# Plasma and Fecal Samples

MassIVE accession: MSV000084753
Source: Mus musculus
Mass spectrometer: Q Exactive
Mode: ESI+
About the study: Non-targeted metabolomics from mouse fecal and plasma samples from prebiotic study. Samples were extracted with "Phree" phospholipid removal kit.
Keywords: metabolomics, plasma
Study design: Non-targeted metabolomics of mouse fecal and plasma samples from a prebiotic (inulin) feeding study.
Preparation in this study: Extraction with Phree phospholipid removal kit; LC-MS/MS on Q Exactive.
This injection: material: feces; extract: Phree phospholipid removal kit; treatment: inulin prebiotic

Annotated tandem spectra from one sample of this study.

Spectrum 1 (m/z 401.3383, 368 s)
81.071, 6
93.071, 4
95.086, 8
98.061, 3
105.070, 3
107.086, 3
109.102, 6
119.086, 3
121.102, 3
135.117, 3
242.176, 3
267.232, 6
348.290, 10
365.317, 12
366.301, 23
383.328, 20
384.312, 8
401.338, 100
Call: C22H45N2O4+; most likely C22H44N2O4 as [M+H]+. No structure assigned. (p = 0.92).
Peak formulas, by exact mass: 401.338 C22H45N2O4+ precursor; 384.312 C22H42NO4+; 383.328 C22H43N2O3+; 366.301 C22H40NO3+; 365.317 C22H41N2O2+; 348.290 C22H38NO2+; 267.232 C17H31O2+; 242.176 C13H24NO3+; 135.117 C10H15+; 121.102 C9H13+; 119.086 C9H11+; 109.102 C8H13+; 107.086 C8H11+; 105.070 C8H9+; 98.061 C5H8NO+; 95.086 C7H11+; 93.071 C7H9+; 81.071 C6H9+

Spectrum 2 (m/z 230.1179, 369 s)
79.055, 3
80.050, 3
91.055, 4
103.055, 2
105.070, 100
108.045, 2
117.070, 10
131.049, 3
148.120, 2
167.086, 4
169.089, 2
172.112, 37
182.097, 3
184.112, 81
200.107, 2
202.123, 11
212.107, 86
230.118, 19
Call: C14H16NO2+; most likely C14H15NO2 as [M+H]+. No structure assigned. (p = 0.99).
Peak formulas, by exact mass: 230.118 C14H16NO2+ precursor; 212.107 C14H14NO+; 202.123 C13H16NO+; 184.112 C13H14N+; 172.112 C12H14N+; 117.070 C9H9+; 105.070 C8H9+
Chance of each structure for C14H15NO2 [M+H]+: 0.30 Ganodine, O=Cc1ccc(CO)n1CCc1ccccc1; 0.06 O=C(CO)c1cccn1CCc1ccccc1 (in silico); 0.64 other

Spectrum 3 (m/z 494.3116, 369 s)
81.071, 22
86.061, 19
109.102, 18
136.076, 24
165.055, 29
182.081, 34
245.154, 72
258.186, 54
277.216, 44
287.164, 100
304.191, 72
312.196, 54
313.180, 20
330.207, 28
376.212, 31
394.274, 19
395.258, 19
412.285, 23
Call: Composition C27H44NO7+; not identified further. (p = 0.94).
Peak formulas, by exact mass: 412.285 C26H38NO3+; 395.258 C26H35O3+; 394.274 C26H36NO2+; 376.212 C21H30NO5+; 330.207 C20H28NO3+; 304.191 C18H26NO3+; 287.164 C18H23O3+; 277.216 C18H29O2+; 258.186 C17H24NO+; 245.154 C16H21O2+; 182.081 C9H12NO3+; 165.055 C9H9O3+; 136.076 C8H10NO+; 109.102 C8H13+; 86.061 C4H8NO+; 81.071 C6H9+

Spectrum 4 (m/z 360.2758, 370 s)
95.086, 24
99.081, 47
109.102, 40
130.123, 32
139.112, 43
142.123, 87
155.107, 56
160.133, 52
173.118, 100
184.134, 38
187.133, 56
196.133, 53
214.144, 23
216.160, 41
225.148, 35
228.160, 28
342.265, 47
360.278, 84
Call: No annotation.

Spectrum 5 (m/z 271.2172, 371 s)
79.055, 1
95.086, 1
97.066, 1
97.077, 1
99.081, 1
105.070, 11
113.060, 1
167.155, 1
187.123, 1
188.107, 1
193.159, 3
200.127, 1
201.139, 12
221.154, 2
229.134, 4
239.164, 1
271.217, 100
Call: Composition C18H27N2+; not identified further. (p = 0.97).
Peak formulas, by exact mass: 271.217 C18H27N2+ precursor; 201.139 C13H17N2+; 187.123 C12H15N2+; 167.155 C10H19N2+; 105.070 C8H9+; 97.077 C5H9N2+; 95.086 C7H11+; 79.055 C6H7+

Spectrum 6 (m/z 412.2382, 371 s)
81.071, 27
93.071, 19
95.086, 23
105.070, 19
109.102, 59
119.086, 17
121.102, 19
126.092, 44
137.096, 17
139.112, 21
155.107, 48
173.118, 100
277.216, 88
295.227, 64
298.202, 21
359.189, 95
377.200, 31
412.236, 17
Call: Composition C18H38NO7S+; not identified further. (p = 0.92).
Peak formulas, by exact mass: 412.236 C18H38NO7S+ precursor; 377.200 C18H33O6S+; 359.189 C18H31O5S+; 298.202 C16H28NO4+; 173.118 C9H17O3+; 155.107 C9H15O2+; 139.112 C9H15O+; 137.096 C9H13O+; 121.102 C9H13+; 119.086 C9H11+; 109.102 C8H13+; 105.070 C8H9+; 95.086 C7H11+; 93.071 C7H9+; 81.071 C6H9+

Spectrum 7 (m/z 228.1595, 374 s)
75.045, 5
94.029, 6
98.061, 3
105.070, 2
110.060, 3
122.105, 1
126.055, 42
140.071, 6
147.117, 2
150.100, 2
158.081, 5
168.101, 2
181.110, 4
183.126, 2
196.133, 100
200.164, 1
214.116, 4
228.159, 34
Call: Composition C12H22NO3+; not identified further. (p = 0.99).
Peak formulas, by exact mass: 228.159 C12H22NO3+ precursor; 196.133 C11H18NO2+; 158.081 C7H12NO3+; 140.071 C7H10NO2+; 126.055 C6H8NO2+; 94.029 C5H4NO+; 75.045 C3H7O2+

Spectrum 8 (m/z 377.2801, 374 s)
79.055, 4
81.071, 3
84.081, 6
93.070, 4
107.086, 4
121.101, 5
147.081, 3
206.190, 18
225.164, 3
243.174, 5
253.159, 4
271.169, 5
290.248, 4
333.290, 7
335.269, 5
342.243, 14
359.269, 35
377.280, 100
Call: Ion formula probably C22H37N2O3+. (p = 0.75).
Peak formulas, by exact mass: 377.280 C22H37N2O3+ precursor; 359.269 C22H35N2O2+; 342.243 C22H32NO2+; 335.269 C20H35N2O2+; 333.290 C21H37N2O+; 290.248 C19H32NO+; 243.174 C17H23O+; 206.190 C14H24N+; 147.081 C10H11O+; 121.101 C9H13+; 107.086 C8H11+; 93.070 C7H9+; 84.081 C5H10N+; 81.071 C6H9+; 79.055 C6H7+

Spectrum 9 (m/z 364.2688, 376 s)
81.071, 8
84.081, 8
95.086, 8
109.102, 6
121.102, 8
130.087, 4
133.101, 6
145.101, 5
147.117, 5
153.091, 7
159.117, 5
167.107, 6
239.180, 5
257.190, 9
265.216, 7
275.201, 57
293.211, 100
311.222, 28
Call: C18H38NO6+; most likely C18H34O6 as [M+NH4]+. No structure assigned. Class: Fatty Acyls. (p = 0.97).
Peak formulas, by exact mass: 311.222 C18H31O4+; 293.211 C18H29O3+; 275.201 C18H27O2+; 265.216 C17H29O2+; 167.107 C10H15O2+; 159.117 C12H15+; 153.091 C9H13O2+; 147.117 C11H15+; 145.101 C11H13+; 133.101 C10H13+; 121.102 C9H13+; 109.102 C8H13+; 95.086 C7H11+; 81.071 C6H9+
Chance of each structure for C18H34O6 [M+NH4]+: 0.46 Phloionic acid, O=C(O)CCCCCCCC(O)C(O)CCCCCCCC(=O)O; 0.54 other

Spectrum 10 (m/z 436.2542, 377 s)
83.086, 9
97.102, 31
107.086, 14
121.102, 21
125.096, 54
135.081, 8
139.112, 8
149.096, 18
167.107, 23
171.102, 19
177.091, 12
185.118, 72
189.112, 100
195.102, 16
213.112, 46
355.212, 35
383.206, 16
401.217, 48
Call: C20H38NO9+; most likely C20H34O9 as [M+NH4]+. No structure assigned. (p = 0.96).
Peak formulas, by exact mass: 401.217 C20H33O8+; 383.206 C20H31O7+; 355.212 C19H31O6+; 213.112 C11H17O4+; 195.102 C11H15O3+; 189.112 C9H17O4+; 185.118 C10H17O3+; 177.091 C11H13O2+; 171.102 C9H15O3+; 167.107 C10H15O2+; 149.096 C10H13O+; 139.112 C9H15O+; 135.081 C9H11O+; 125.096 C8H13O+; 121.102 C9H13+; 107.086 C8H11+; 97.102 C7H13+; 83.086 C6H11+

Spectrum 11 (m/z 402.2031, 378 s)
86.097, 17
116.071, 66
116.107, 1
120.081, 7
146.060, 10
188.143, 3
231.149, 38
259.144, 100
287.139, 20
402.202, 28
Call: C21H28N3O5+; most likely C21H27N3O5 as [M+H]+. No structure assigned. Class: Carboxylic acids and derivatives. (p = 0.91).
Peak formulas, by exact mass: 402.202 C21H28N3O5+ precursor; 287.139 C16H19N2O3+; 259.144 C15H19N2O2+; 231.149 C14H19N2O+; 146.060 C9H8NO+; 120.081 C8H10N+; 116.071 C5H10NO2+; 86.097 C5H12N+

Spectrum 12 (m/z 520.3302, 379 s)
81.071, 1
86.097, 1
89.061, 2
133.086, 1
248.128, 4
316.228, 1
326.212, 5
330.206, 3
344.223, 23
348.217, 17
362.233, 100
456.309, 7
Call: No confident match or formula.
